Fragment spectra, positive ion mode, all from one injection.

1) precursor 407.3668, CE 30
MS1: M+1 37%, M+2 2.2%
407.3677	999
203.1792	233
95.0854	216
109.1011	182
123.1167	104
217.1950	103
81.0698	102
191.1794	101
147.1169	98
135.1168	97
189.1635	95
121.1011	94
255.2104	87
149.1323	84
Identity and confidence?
Composition C30H47+; not identified further. Retention time: 5.5 min.
Fragment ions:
  81.0698 = C6H9+
  95.0854 = C7H11+
  109.1011 = C8H13+
  121.1011 = C9H13+
  123.1167 = C9H15+
  135.1168 = C10H15+
  147.1169 = C11H15+
  149.1323 = C11H17+
  189.1635 = C14H21+
  191.1794 = C14H23+
  203.1792 = C15H23+
  217.1950 = C16H25+
  255.2104 = C19H27+
  407.3677 = precursor

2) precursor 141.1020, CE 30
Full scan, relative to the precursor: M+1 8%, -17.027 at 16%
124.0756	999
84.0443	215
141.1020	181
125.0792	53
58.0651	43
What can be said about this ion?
Composition C7H13N2O+; not identified further. Retention time: 5.5 min.
Fragment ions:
  58.0651 = C3H8N+
  84.0443 = C4H6NO+
  124.0756 = C7H10NO+
  141.1020 = precursor

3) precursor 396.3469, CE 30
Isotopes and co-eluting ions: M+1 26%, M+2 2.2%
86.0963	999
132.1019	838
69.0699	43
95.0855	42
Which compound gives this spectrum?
C24H45NO3, seen as [M+H]+: FA 18:1 amide of leucine. Retention time: 5.5 min.
Fragment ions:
  86.0963 = C5H12N+
  95.0855 = C7H11+
  132.1019 = C6H14NO2+

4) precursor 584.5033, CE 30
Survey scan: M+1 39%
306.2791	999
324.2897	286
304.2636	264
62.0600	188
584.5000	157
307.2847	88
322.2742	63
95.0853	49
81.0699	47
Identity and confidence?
Ion C38H66NO3+, likely [M+H]+ of C38H65NO3; structure open. Retention time: 5.5 min.
Ranked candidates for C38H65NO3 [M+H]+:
  CCC=CCC=CCC=CCCCCCCCC(=O)OCCNC(=O)CCCCCCCC=CCC=CCCCCC (in silico): 0.10
  CCC=CCC=CCC=CCCCCCCCC(=O)N(CCO)C(=O)CCCCCCCC=CCC=CCCCCC (in silico): 0.05
  other: 0.85
Fragment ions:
  62.0600 = C2H8NO+
  81.0699 = C6H9+
  95.0853 = C7H11+
  304.2636 = C20H34NO+
  306.2791 = C20H36NO+
  322.2742 = C20H36NO2+
  324.2897 = C20H38NO2+
  584.5000 = precursor

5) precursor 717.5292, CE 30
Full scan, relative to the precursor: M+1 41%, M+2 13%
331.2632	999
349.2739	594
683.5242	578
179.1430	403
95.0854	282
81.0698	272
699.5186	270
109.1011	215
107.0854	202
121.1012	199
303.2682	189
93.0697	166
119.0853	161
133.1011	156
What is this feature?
C43H73O8+ fits the precursor and fragments; [M+H]+ of C43H72O8. Structure not assigned. Retention time: 5.5 min.
Fragment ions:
  81.0698 = C6H9+
  93.0697 = C7H9+
  95.0854 = C7H11+
  107.0854 = C8H11+
  109.1011 = C8H13+
  119.0853 = C9H11+
  121.1012 = C9H13+
  133.1011 = C10H13+
  179.1430 = C12H19O+
  303.2682 = C21H35O+
  331.2632 = C22H35O2+
  349.2739 = C22H37O3+
  699.5186 = C43H71O7+

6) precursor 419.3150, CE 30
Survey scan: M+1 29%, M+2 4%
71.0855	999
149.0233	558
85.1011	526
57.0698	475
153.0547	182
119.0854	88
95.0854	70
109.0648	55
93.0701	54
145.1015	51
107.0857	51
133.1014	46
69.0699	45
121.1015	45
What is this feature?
Composition C26H43O4+; not identified further. Retention time: 5.5 min.
Fragment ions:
  57.0698 = C4H9+
  69.0699 = C5H9+
  71.0855 = C5H11+
  85.1011 = C6H13+
  93.0701 = C7H9+
  95.0854 = C7H11+
  107.0857 = C8H11+
  109.0648 = C7H9O+
  119.0854 = C9H11+
  121.1015 = C9H13+
  133.1014 = C10H13+
  145.1015 = C11H13+
  149.0233 = C8H5O3+
  153.0547 = C8H9O3+

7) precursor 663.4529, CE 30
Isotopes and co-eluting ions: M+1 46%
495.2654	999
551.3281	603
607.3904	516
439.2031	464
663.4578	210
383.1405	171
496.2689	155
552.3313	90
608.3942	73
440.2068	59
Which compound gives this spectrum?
[M+H]+ of Tris(2,4-di-tert-butylphenyl)phosphate (C42H63O4P); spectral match. CC(C)(C)c1ccc(OP(=O)(Oc2ccc(C(C)(C)C)cc2C(C)(C)C)Oc2ccc(C(C)(C)C)cc2C(C)(C)C)c(C(C)(C)C)c1. Retention time: 5.5 min.
Fragment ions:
  383.1405 = C22H24O4P+
  439.2031 = C26H32O4P+
  495.2654 = C30H40O4P+
  551.3281 = C34H48O4P+
  607.3904 = C38H56O4P+
  663.4578 = precursor

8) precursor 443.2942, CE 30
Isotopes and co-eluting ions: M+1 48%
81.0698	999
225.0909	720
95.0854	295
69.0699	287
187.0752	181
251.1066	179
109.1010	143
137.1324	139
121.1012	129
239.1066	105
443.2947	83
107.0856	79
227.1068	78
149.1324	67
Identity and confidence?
Composition C31H39O2+; not identified further. Class: Prenol lipids. Retention time: 5.5 min.
Fragment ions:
  69.0699 = C5H9+
  81.0698 = C6H9+
  95.0854 = C7H11+
  107.0856 = C8H11+
  109.1010 = C8H13+
  121.1012 = C9H13+
  137.1324 = C10H17+
  149.1324 = C11H17+
  187.0752 = C12H11O2+
  225.0909 = C15H13O2+
  227.1068 = C15H15O2+
  239.1066 = C16H15O2+
  251.1066 = C17H15O2+
  443.2947 = precursor

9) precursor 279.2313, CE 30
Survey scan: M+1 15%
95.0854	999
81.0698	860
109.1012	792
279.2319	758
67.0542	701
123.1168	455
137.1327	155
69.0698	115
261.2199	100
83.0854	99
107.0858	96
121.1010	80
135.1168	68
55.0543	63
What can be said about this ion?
Composition C18H31O2+; not identified further. May be an in-source fragment. Retention time: 5.6 min.
Fragment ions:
  55.0543 = C4H7+
  67.0542 = C5H7+
  69.0698 = C5H9+
  81.0698 = C6H9+
  83.0854 = C6H11+
  95.0854 = C7H11+
  107.0858 = C8H11+
  109.1012 = C8H13+
  121.1010 = C9H13+
  123.1168 = C9H15+
  135.1168 = C10H15+
  137.1327 = C10H17+
  279.2319 = precursor

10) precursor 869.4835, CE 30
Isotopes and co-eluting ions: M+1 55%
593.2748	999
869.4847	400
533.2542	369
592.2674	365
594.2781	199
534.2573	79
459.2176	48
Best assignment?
No annotation. Retention time: 5.6 min.

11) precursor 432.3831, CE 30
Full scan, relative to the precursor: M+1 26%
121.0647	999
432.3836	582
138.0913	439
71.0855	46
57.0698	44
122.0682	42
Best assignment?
Level 2: C28H49NO2 | [M+H]+ | CCCCCCCCCCCCCCCCCCCC(=O)NCCc1ccc(O)cc1 Chain isomers are possible. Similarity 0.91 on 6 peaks. Retention time: 5.6 min.
Fragment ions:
  57.0698 = C4H9+
  71.0855 = C5H11+
  121.0647 = C8H9O+
  138.0913 = C8H12NO+
  432.3836 = precursor

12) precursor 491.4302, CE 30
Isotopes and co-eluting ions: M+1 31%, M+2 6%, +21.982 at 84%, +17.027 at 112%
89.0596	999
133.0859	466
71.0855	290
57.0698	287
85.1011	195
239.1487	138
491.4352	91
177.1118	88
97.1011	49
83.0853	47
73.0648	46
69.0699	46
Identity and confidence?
Ion C28H59O6+, likely [M+H]+ of C28H58O6; structure open. Retention time: 5.6 min.
Ranked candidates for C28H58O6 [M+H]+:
  2-[2-[2-[2-(2-octadecoxyethoxy)ethoxy]ethoxy]ethoxy]ethanol, CCCCCCCCCCCCCCCCCCOCCOCCOCCOCCOCCO: 0.30
  CCCCCCC(C)CCCCCCCCCCOCCOCCOCCOCCOCCO (in silico): 0.03
  other: 0.67
Fragment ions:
  57.0698 = C4H9+
  69.0699 = C5H9+
  71.0855 = C5H11+
  73.0648 = C4H9O+
  83.0853 = C6H11+
  85.1011 = C6H13+
  97.1011 = C7H13+
  239.1487 = C10H23O6+
  491.4352 = precursor

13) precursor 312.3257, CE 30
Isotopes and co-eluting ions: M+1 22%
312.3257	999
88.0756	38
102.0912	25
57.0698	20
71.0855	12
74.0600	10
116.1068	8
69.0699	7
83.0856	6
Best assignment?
Composition C20H42NO+; not identified further. Class: Fatty Acyls. May be an in-source fragment. Retention time: 5.6 min.
Fragment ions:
  57.0698 = C4H9+
  69.0699 = C5H9+
  71.0855 = C5H11+
  74.0600 = C3H8NO+
  83.0856 = C6H11+
  88.0756 = C4H10NO+
  102.0912 = C5H12NO+
  116.1068 = C6H14NO+
  312.3257 = precursor

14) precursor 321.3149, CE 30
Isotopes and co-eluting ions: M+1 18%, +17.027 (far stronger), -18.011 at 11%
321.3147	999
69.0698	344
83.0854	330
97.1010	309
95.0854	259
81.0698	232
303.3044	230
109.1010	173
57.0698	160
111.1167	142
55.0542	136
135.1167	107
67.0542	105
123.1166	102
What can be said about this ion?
Composition C22H41O+; not identified further. Retention time: 5.6 min.
Fragment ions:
  55.0542 = C4H7+
  57.0698 = C4H9+
  67.0542 = C5H7+
  69.0698 = C5H9+
  81.0698 = C6H9+
  83.0854 = C6H11+
  95.0854 = C7H11+
  97.1010 = C7H13+
  109.1010 = C8H13+
  111.1167 = C8H15+
  123.1166 = C9H15+
  135.1167 = C10H15+
  303.3044 = C22H39+
  321.3147 = precursor

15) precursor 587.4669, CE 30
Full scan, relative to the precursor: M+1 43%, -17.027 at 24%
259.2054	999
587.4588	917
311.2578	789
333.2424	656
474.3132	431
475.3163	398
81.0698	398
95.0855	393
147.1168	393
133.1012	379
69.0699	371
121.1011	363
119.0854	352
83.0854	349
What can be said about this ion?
Unknown. Retention time: 5.6 min.

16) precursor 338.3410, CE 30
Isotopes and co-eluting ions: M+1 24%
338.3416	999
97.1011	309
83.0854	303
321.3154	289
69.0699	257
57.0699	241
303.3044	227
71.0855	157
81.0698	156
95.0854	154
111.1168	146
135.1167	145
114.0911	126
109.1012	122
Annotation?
[M+H]+ of FA 22:1 amide, C22H43NO; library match, given at the level the spectrum supports. Retention time: 5.6 min.
Fragment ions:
  57.0699 = C4H9+
  69.0699 = C5H9+
  71.0855 = C5H11+
  81.0698 = C6H9+
  83.0854 = C6H11+
  95.0854 = C7H11+
  97.1011 = C7H13+
  109.1012 = C8H13+
  111.1168 = C8H15+
  114.0911 = C6H12NO+
  135.1167 = C10H15+
  303.3044 = C22H39+
  321.3154 = C22H41O+
  338.3416 = precursor

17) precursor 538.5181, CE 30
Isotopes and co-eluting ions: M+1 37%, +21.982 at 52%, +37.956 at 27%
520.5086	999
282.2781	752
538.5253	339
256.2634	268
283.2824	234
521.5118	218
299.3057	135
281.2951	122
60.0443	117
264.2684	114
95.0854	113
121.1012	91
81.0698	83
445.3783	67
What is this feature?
[M+H]+ of Cer 34:1;O2, C34H67NO3. Retention time: 5.6 min.
Fragment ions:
  60.0443 = C2H6NO+
  81.0698 = C6H9+
  95.0854 = C7H11+
  121.1012 = C9H13+
  256.2634 = C16H34NO+
  264.2684 = C18H34N+
  282.2781 = C18H36NO+
  520.5086 = C34H66NO2+
  538.5253 = precursor

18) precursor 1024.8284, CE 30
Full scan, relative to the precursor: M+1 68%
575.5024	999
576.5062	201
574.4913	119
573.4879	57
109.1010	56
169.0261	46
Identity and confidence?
Not annotated. Retention time: 5.6 min.

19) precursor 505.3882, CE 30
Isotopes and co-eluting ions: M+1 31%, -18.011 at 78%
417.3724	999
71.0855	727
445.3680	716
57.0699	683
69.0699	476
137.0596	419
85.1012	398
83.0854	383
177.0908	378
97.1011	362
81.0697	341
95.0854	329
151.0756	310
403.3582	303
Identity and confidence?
Tentative composition C31H53O5+. Retention time: 5.7 min.
Fragment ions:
  57.0699 = C4H9+
  69.0699 = C5H9+
  71.0855 = C5H11+
  81.0697 = C6H9+
  83.0854 = C6H11+
  85.1012 = C6H13+
  95.0854 = C7H11+
  97.1011 = C7H13+
  137.0596 = C8H9O2+
  151.0756 = C9H11O2+
  177.0908 = C11H13O2+
  403.3582 = C27H47O2+
  417.3724 = C28H49O2+
  445.3680 = C29H49O3+

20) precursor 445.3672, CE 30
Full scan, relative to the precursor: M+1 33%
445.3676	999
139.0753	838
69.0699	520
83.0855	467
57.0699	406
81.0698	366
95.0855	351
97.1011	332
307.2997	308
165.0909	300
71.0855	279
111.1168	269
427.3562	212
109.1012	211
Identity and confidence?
Composition C29H49O3+; not identified further. Retention time: 5.7 min.
Fragment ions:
  57.0699 = C4H9+
  69.0699 = C5H9+
  71.0855 = C5H11+
  81.0698 = C6H9+
  83.0855 = C6H11+
  95.0855 = C7H11+
  97.1011 = C7H13+
  109.1012 = C8H13+
  111.1168 = C8H15+
  139.0753 = C8H11O2+
  165.0909 = C10H13O2+
  307.2997 = C21H39O+
  427.3562 = C29H47O2+
  445.3676 = precursor

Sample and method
Species: Medicago sativa (alfalfa silage)
Instrument: Thermo Orbitrap Exploris 120
Sample: method: positive mode; treatment: Lactiplantibacillus plantarum BX62 inoculation; material: alfalfa silage; factor: BX62 inoculation; chromatography: Reversed phase; Phenomenex Kinetex HILIC (50 x 2.1 mm, 2.6 μm); sample source: BX62 Silage
Data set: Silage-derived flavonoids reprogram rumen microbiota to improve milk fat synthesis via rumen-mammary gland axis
